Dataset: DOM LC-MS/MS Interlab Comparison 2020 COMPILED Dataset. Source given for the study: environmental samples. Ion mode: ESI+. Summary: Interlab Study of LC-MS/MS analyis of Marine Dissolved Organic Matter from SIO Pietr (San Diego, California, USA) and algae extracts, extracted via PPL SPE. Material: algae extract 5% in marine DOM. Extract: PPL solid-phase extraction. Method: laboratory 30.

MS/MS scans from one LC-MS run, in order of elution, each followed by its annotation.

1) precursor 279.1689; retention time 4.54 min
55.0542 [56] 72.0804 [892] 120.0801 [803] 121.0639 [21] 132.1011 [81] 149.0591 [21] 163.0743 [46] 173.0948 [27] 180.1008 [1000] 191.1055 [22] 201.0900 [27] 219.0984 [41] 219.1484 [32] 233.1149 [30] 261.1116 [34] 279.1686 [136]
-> Likely formula C15H22N2O3 ([M+H]+, ion C15H23N2O3+). (p = 0.98).
Candidates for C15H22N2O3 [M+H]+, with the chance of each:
- COC(=O)C(Cc1ccccc1)NC(=O)C(N)C(C)C: 52%
- methyl 2-(2-aminopentanoylamino)-3-phenylpropanoate, CCCC(N)C(=O)NC(Cc1ccccc1)C(=O)OC: 8%
- other: 40%
Assigned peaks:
- 55.0542: C4H7+
- 72.0804: C4H10N+
- 120.0801: C8H10N+
- 132.1011: C6H14NO2+
- 163.0743: C10H11O2+
- 180.1008: C10H14NO2+ (loss of C5H9NO)
- 279.1686: C15H23N2O3+ precursor

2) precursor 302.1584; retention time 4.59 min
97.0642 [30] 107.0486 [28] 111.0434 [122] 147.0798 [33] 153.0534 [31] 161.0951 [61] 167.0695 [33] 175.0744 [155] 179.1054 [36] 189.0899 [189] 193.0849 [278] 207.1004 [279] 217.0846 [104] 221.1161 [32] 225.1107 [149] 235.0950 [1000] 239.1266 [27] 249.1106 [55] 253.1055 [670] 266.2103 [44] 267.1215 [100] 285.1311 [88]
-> Likely formula C14H20O6 ([M+NH4]+, ion C14H24NO6+). (p = 0.99).
Assigned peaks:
- 111.0434: C6H7O2+
- 161.0951: C11H13O+
- 175.0744: C11H11O2+
- 189.0899: C12H13O2+
- 193.0849: C11H13O3+
- 207.1004: C12H15O3+ (loss of C2H9NO3)
- 217.0846: C13H13O3+ (loss of CH11NO3)
- 225.1107: C12H17O4+ (loss of C2H7NO2)
- 235.0950: C13H15O4+ (loss of CH9NO2)
- 249.1106: C14H17O4+ (loss of 2 H2O + NH3)
- 253.1055: C13H17O5+ (loss of CH7NO)
- 267.1215: C14H19O5+ (loss of H2O + NH3)
- 285.1311: C14H21O6+ (loss of NH3)

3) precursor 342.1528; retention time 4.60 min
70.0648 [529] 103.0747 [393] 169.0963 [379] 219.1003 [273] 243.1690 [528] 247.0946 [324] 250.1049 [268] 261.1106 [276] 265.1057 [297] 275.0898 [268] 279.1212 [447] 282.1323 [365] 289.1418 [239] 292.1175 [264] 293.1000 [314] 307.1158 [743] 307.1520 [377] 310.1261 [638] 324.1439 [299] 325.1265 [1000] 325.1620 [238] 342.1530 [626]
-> Composition C16H24NO7+; not identified further. (p = 1.00).
Assigned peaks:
- 103.0747: C5H11O2+
- 219.1003: C13H15O3+
- 247.0946: C14H15O4+ (loss of C2H9NO3)
- 261.1106: C15H17O4+ (loss of CH7NO3)
- 265.1057: C14H17O5+ (loss of C2H7NO2)
- 275.0898: C15H15O5+ (loss of CH9NO2)
- 279.1212: C15H19O5+ (loss of CH5NO2)
- 282.1323: C14H20NO5+ (loss of C2H4O2)
- 293.1000: C15H17O6+ (loss of CH7NO)
- 307.1158: C16H19O6+ (loss of H2O + NH3)
- 310.1261: C15H20NO6+ (loss of CH4O)
- 325.1265: C16H21O7+ (loss of NH3)
- 342.1530: C16H24NO7+ precursor

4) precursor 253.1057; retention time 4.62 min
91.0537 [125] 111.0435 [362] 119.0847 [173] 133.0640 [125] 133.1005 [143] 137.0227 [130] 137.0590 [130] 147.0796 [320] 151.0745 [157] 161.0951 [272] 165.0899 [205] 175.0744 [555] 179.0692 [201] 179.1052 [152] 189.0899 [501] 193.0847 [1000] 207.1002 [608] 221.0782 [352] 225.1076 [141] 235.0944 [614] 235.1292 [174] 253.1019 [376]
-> Composition C13H17O5+; not identified further. (p = 1.00) Co-elutes with 2, which gives this ion as a fragment: possibly formed in the source.
Assigned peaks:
- 91.0537: C7H7+
- 111.0435: C6H7O2+
- 119.0847: C9H11+
- 133.0640: C9H9O+
- 133.1005: C10H13+
- 137.0227: C7H5O3+
- 137.0590: C8H9O2+
- 147.0796: C10H11O+
- 151.0745: C9H11O2+
- 161.0951: C11H13O+ (loss of C2H4O4)
- 165.0899: C10H13O2+ (loss of C3H4O3)
- 175.0744: C11H11O2+ (loss of C2H6O3)
- 179.0692: C10H11O3+ (loss of C3H6O2)
- 179.1052: C11H15O2+ (loss of C2H2O3)
- 189.0899: C12H13O2+ (loss of CH2O2 + H2O)
- 193.0847: C11H13O3+ (loss of C2H4O2)
- 207.1002: C12H15O3+ (loss of CH2O2)
- 235.0944: C13H15O4+ (loss of H2O)

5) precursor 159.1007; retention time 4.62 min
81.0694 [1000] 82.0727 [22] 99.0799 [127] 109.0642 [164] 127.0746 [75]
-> Likely formula C8H14O3 ([M+H]+, ion C8H15O3+). (p = 0.94).
Assigned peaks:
- 81.0694: C6H9+ (loss of C2H6O3)
- 99.0799: C6H11O+ (loss of C2H4O2)
- 109.0642: C7H9O+ (loss of CH6O2)
- 127.0746: C7H11O2+ (loss of CH4O)

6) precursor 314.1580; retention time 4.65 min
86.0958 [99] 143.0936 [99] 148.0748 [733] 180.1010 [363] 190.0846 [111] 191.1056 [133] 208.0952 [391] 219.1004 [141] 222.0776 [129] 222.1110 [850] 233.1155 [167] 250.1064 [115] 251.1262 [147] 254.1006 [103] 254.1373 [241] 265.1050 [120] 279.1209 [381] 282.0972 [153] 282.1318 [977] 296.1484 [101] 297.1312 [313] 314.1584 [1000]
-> Composition C15H24NO6+; not identified further. (p = 0.99).
Assigned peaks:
- 86.0958: C5H12N+
- 148.0748: C9H10NO+
- 180.1010: C10H14NO2+
- 191.1056: C12H15O2+
- 208.0952: C11H14NO3+
- 219.1004: C13H15O3+ (loss of C2H9NO3)
- 222.1110: C12H16NO3+ (loss of C3H8O3)
- 233.1155: C14H17O3+ (loss of CH7NO3)
- 250.1064: C13H16NO4+ (loss of C2H8O2)
- 251.1262: C14H19O4+ (loss of CH5NO2)
- 254.1006: C12H16NO5+ (loss of C3H8O)
- 254.1373: C13H20NO4+ (loss of C2H4O2)
- 265.1050: C14H17O5+ (loss of CH7NO)
- 279.1209: C15H19O5+ (loss of H2O + NH3)
- 282.1318: C14H20NO5+ (loss of CH4O)
- 296.1484: C15H22NO5+ (loss of H2O)
- 297.1312: C15H21O6+ (loss of NH3)
- 314.1584: C15H24NO6+ precursor

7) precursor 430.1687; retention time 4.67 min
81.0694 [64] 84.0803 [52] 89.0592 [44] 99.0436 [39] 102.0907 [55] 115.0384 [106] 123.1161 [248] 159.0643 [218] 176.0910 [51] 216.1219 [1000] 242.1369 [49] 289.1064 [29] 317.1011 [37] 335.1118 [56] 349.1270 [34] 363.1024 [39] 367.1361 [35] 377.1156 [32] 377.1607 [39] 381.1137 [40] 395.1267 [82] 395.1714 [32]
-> Composition C19H28NO10+; not identified further. (p = 0.99).
Assigned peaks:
- 81.0694: C6H9+
- 89.0592: C4H9O2+
- 115.0384: C5H7O3+
- 123.1161: C9H15+
- 159.0643: C7H11O4+
- 176.0910: C7H14NO4+
- 216.1219: C10H18NO4+
- 242.1369: C12H20NO4+

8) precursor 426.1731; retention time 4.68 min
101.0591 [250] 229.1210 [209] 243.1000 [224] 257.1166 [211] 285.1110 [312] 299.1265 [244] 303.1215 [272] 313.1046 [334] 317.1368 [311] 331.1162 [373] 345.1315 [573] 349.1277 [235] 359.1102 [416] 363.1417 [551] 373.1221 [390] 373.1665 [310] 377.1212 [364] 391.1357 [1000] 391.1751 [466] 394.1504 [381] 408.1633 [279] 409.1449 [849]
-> Composition C20H28NO9+; not identified further. (p = 1.00).
Assigned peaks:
- 101.0591: C5H9O2+
- 229.1210: C15H17O2+
- 243.1000: C15H15O3+
- 257.1166: C16H17O3+
- 285.1110: C17H17O4+
- 299.1265: C18H19O4+
- 303.1215: C17H19O5+
- 313.1046: C18H17O5+
- 317.1368: C18H21O5+
- 331.1162: C18H19O6+ (loss of C2H9NO3)
- 345.1315: C19H21O6+ (loss of CH7NO3)
- 359.1102: C19H19O7+ (loss of CH9NO2)
- 363.1417: C19H23O7+ (loss of CH5NO2)
- 377.1212: C19H21O8+ (loss of CH7NO)
- 391.1357: C20H23O8+ (loss of H2O + NH3)
- 408.1633: C20H26NO8+ (loss of H2O)

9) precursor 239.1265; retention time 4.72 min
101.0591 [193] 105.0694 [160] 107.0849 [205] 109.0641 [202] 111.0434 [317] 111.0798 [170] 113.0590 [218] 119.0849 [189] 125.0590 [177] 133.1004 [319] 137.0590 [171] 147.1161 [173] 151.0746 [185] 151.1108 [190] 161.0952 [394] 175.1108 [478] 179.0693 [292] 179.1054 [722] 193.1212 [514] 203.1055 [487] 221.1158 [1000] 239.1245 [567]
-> Unknown.

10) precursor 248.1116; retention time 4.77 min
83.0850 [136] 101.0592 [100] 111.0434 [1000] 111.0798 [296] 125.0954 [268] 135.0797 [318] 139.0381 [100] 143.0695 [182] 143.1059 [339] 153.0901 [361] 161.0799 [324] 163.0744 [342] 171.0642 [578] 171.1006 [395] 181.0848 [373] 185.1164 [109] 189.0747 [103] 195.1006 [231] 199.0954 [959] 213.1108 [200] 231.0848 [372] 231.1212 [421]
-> Likely formula C10H14O6 ([M+NH4]+, ion C10H18NO6+). (p = 0.91).
Assigned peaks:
- 83.0850: C6H11+
- 101.0592: C5H9O2+
- 111.0434: C6H7O2+
- 111.0798: C7H11O+
- 125.0954: C8H13O+
- 135.0797: C9H11O+
- 139.0381: C7H7O3+
- 143.0695: C7H11O3+
- 143.1059: C8H15O2+
- 153.0901: C9H13O2+ (loss of CH5NO4)
- 161.0799: C7H13O4+ (loss of C3H5NO2)
- 171.0642: C8H11O4+ (loss of C2H7NO2)
- 171.1006: C9H15O3+ (loss of CH3NO3)
- 189.0747: C8H13O5+ (loss of C2H5NO)
- 231.0848: C10H15O6+ (loss of NH3)

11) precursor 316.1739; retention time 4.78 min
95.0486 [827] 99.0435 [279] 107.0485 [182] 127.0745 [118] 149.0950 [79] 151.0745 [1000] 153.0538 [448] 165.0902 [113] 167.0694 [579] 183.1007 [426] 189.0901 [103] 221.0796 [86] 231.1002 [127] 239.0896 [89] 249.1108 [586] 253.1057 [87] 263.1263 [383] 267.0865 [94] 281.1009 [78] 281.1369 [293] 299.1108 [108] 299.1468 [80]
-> Composition C15H26NO6+; not identified further. (p = 1.00).
Assigned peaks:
- 95.0486: C6H7O+
- 99.0435: C5H7O2+
- 107.0485: C7H7O+
- 127.0745: C7H11O2+
- 149.0950: C10H13O+
- 151.0745: C9H11O2+
- 153.0538: C8H9O3+
- 165.0902: C10H13O2+
- 167.0694: C9H11O3+
- 183.1007: C10H15O3+
- 189.0901: C12H13O2+
- 221.0796: C12H13O4+ (loss of C3H13NO2)
- 231.1002: C14H15O3+ (loss of CH11NO3)
- 239.0896: C12H15O5+ (loss of C3H11NO)
- 249.1108: C14H17O4+ (loss of CH9NO2)
- 253.1057: C13H17O5+ (loss of C2H9NO)
- 263.1263: C15H19O4+ (loss of 2 H2O + NH3)
- 281.1369: C15H21O5+ (loss of H2O + NH3)
- 299.1468: C15H23O6+ (loss of NH3)

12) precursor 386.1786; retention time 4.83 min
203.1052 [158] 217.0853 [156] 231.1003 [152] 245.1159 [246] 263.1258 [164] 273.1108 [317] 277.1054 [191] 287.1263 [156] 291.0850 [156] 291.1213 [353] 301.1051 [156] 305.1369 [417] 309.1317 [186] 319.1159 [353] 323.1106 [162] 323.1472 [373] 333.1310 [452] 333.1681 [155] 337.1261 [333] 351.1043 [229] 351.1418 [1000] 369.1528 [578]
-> Likely formula C18H24O8 ([M+NH4]+, ion C18H28NO8+). (p = 0.99).
Assigned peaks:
- 203.1052: C13H15O2+
- 245.1159: C15H17O3+
- 263.1258: C15H19O4+
- 273.1108: C16H17O4+
- 277.1054: C15H17O5+
- 287.1263: C17H19O4+ (loss of CH9NO4)
- 291.0850: C15H15O6+ (loss of C3H13NO2)
- 291.1213: C16H19O5+ (loss of C2H9NO3)
- 301.1051: C17H17O5+ (loss of CH11NO3)
- 305.1369: C17H21O5+ (loss of CH7NO3)
- 309.1317: C16H21O6+ (loss of C2H7NO2)
- 319.1159: C17H19O6+ (loss of CH9NO2)
- 323.1106: C16H19O7+ (loss of C2H9NO)
- 323.1472: C17H23O6+ (loss of CH5NO2)
- 333.1310: C18H21O6+ (loss of 2 H2O + NH3)
- 337.1261: C17H21O7+ (loss of CH7NO)
- 351.1418: C18H23O7+ (loss of H2O + NH3)
- 369.1528: C18H25O8+ (loss of NH3)

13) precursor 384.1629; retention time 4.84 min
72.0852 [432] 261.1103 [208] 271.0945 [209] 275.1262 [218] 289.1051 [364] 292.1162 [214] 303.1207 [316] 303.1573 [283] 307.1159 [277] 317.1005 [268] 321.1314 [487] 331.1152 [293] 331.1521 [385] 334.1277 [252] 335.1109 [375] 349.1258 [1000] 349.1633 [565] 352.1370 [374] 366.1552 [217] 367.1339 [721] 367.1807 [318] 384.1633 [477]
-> Composition C18H26NO8+; not identified further. (p = 1.00).
Assigned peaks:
- 261.1103: C15H17O4+
- 271.0945: C16H15O4+
- 275.1262: C16H19O4+
- 289.1051: C16H17O5+ (loss of C2H9NO3)
- 292.1162: C15H18NO5+ (loss of C3H8O3)
- 303.1207: C17H19O5+ (loss of CH7NO3)
- 307.1159: C16H19O6+ (loss of C2H7NO2)
- 317.1005: C17H17O6+ (loss of CH9NO2)
- 321.1314: C17H21O6+ (loss of CH5NO2)
- 331.1152: C18H19O6+ (loss of 2 H2O + NH3)
- 335.1109: C17H19O7+ (loss of CH7NO)
- 349.1258: C18H21O7+ (loss of H2O + NH3)
- 352.1370: C17H22NO7+ (loss of CH4O)
- 384.1633: C18H26NO8+ precursor

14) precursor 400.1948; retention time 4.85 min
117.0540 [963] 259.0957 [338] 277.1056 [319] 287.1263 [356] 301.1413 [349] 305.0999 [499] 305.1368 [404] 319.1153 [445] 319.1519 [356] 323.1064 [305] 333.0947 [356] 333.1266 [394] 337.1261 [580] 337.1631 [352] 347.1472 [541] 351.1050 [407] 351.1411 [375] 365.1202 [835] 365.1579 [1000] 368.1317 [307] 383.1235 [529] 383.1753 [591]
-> Composition C19H30NO8+; not identified further. (p = 0.98).
Assigned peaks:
- 117.0540: C5H9O3+
- 287.1263: C17H19O4+
- 301.1413: C18H21O4+ (loss of CH9NO4)
- 305.0999: C16H17O6+ (loss of C3H13NO2)
- 305.1368: C17H21O5+ (loss of C2H9NO3)
- 319.1153: C17H19O6+ (loss of C2H11NO2)
- 319.1519: C18H23O5+ (loss of CH7NO3)
- 337.1261: C17H21O7+ (loss of C2H9NO)
- 337.1631: C18H25O6+ (loss of CH5NO2)
- 347.1472: C19H23O6+ (loss of 2 H2O + NH3)
- 351.1411: C18H23O7+ (loss of CH7NO)
- 365.1579: C19H25O7+ (loss of H2O + NH3)

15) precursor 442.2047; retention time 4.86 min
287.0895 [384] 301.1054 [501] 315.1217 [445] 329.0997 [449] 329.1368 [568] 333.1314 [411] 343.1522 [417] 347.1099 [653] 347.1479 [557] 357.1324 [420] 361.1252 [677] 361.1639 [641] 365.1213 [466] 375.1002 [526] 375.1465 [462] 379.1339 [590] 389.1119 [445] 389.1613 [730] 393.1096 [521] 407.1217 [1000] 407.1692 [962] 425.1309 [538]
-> Not annotated.

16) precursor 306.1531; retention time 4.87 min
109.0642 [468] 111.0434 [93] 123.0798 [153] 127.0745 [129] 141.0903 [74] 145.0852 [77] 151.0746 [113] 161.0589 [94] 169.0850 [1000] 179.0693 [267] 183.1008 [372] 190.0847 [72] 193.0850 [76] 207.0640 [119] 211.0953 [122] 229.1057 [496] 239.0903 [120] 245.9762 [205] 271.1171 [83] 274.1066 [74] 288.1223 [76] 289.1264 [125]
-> Likely formula C13H20O7 ([M+NH4]+, ion C13H24NO7+). (p = 0.99).
Assigned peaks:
- 109.0642: C7H9O+
- 111.0434: C6H7O2+
- 123.0798: C8H11O+
- 127.0745: C7H11O2+
- 141.0903: C8H13O2+
- 145.0852: C7H13O3+
- 151.0746: C9H11O2+
- 161.0589: C10H9O2+
- 169.0850: C9H13O3+
- 179.0693: C10H11O3+
- 183.1008: C10H15O3+
- 190.0847: C11H12NO2+
- 193.0850: C11H13O3+
- 207.0640: C11H11O4+ (loss of C2H13NO3)
- 211.0953: C11H15O4+ (loss of C2H9NO3)
- 229.1057: C11H17O5+ (loss of C2H7NO2)
- 239.0903: C12H15O5+ (loss of CH9NO2)
- 271.1171: C13H19O6+ (loss of H2O + NH3)
- 289.1264: C13H21O7+ (loss of NH3)

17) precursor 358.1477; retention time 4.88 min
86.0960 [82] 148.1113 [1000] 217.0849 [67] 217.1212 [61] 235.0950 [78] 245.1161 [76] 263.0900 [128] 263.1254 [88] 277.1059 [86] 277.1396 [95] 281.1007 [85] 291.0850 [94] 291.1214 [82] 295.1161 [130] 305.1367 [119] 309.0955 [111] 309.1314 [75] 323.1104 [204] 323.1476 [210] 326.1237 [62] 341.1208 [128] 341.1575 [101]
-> Composition C16H24NO8+; not identified further. (p = 1.00).
Assigned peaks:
- 217.0849: C13H13O3+
- 217.1212: C14H17O2+
- 235.0950: C13H15O4+
- 245.1161: C15H17O3+
- 263.0900: C14H15O5+ (loss of C2H9NO3)
- 263.1254: C15H19O4+ (loss of CH5NO4)
- 277.1059: C15H17O5+ (loss of CH7NO3)
- 281.1007: C14H17O6+ (loss of C2H7NO2)
- 291.0850: C15H15O6+ (loss of CH9NO2)
- 295.1161: C15H19O6+ (loss of CH5NO2)
- 309.0955: C15H17O7+ (loss of CH7NO)
- 323.1104: C16H19O7+ (loss of H2O + NH3)
- 341.1208: C16H21O8+ (loss of NH3)

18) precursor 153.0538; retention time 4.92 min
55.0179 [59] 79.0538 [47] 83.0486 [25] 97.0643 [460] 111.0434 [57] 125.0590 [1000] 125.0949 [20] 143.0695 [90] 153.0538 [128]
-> Composition C8H9O3+; not identified further. (p = 1.00).
Assigned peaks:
- 55.0179: C3H3O+ (loss of C5H6O2)
- 79.0538: C6H7+ (loss of C2H2O3)
- 97.0643: C6H9O+ (loss of C2O2)
- 111.0434: C6H7O2+ (loss of C2H2O)
- 125.0590: C7H9O2+ (loss of CO)
- 153.0538: C8H9O3+ precursor

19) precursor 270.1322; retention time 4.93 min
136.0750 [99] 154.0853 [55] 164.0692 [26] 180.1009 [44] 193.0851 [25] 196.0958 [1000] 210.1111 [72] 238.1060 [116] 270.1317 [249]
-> Composition C13H20NO5+; not identified further. (p = 1.00).
Assigned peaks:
- 136.0750: C8H10NO+
- 154.0853: C8H12NO2+
- 180.1009: C10H14NO2+ (loss of C3H6O3)
- 196.0958: C10H14NO3+ (loss of C3H6O2)
- 210.1111: C11H16NO3+ (loss of C2H4O2)
- 238.1060: C12H16NO4+ (loss of CH4O)
- 270.1317: C13H20NO5+ precursor

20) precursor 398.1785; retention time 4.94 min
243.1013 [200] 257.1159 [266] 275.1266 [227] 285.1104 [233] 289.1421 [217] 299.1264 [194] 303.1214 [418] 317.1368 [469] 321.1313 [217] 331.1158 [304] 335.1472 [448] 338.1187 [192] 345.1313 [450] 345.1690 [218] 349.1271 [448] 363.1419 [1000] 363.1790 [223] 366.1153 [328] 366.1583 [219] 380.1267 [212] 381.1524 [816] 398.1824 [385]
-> Likely formula C19H24O8 ([M+NH4]+, ion C19H28NO8+). (p = 0.97).
Assigned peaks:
- 257.1159: C16H17O3+
- 275.1266: C16H19O4+
- 285.1104: C17H17O4+
- 289.1421: C17H21O4+
- 299.1264: C18H19O4+ (loss of CH9NO4)
- 303.1214: C17H19O5+ (loss of C2H9NO3)
- 317.1368: C18H21O5+ (loss of CH7NO3)
- 321.1313: C17H21O6+ (loss of C2H7NO2)
- 331.1158: C18H19O6+ (loss of CH9NO2)
- 335.1472: C18H23O6+ (loss of CH5NO2)
- 345.1313: C19H21O6+ (loss of 2 H2O + NH3)
- 349.1271: C18H21O7+ (loss of CH7NO)
- 363.1419: C19H23O7+ (loss of H2O + NH3)
- 381.1524: C19H25O8+ (loss of NH3)
- 398.1824: C19H28NO8+ precursor
